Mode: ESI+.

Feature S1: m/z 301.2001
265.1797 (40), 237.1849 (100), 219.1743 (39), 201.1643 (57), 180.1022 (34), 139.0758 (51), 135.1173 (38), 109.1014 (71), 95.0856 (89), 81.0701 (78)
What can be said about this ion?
Level 3: related to the [M+H]+ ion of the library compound, O=C(O)CCCCCCCCCCC(=O)CCCCC(=O)O, with -CH2 (-14.0157 Da). So [M+H]+ of C16H28O5. Treat the relationship as a lead only. Eluted at 4.1 min.
Peak formulas, by exact mass: 265.1797: C16H25O3+ loss of 2 H2O; 237.1849: C15H25O2+ loss of CH2O2 + H2O; 219.1743: C15H23O+ loss of CH6O4; 201.1643: C15H21+; 135.1173: C10H15+; 109.1014: C8H13+; 95.0856: C7H11+; 81.0701: C6H9+

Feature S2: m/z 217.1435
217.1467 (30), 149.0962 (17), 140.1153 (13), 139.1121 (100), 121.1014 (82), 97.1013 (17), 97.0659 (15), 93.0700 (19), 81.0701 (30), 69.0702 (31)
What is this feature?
Ion C11H21O4+, likely [M+H]+ of C11H20O4; structure open. Estimated probability 0.82. Eluted at 4.1 min.
Peak formulas, by exact mass: 149.0962: C10H13O+ loss of CH8O3; 139.1121: C9H15O+ loss of C2H6O3; 121.1014: C9H13+ loss of C2H8O4; 97.1013: C7H13+; 97.0659: C6H9O+; 93.0700: C7H9+; 81.0701: C6H9+; 69.0702: C5H9+

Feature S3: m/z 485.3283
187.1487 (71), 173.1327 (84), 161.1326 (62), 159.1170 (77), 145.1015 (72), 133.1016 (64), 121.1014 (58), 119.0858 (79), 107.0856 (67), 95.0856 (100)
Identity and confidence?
Ion formula C30H45O5+; adduct and structure open. Estimated probability 1.00. Eluted at 4.1 min.
Peak formulas, by exact mass: 187.1487: C14H19+; 173.1327: C13H17+; 161.1326: C12H17+; 159.1170: C12H15+; 145.1015: C11H13+; 133.1016: C10H13+; 121.1014: C9H13+; 119.0858: C9H11+; 107.0856: C8H11+; 95.0856: C7H11+

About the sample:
Organism: Mus musculus
Mass spectrometer: Q-Exactive
Preparation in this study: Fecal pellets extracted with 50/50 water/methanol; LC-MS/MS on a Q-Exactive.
Run details: setting: On counter; extract: 50/50 water/methanol; material: feces; dose: 6 weeks; time: collection 1; medium: high-fat diet; genotype: LDLR knockout; latitude and longitude as deposited: 32.84 N, 117.26 W; treatment: room air control; cage: 8
Title: Mouse Fecal Metabolites
Tags: Mouse, Fecal, Feces
Repository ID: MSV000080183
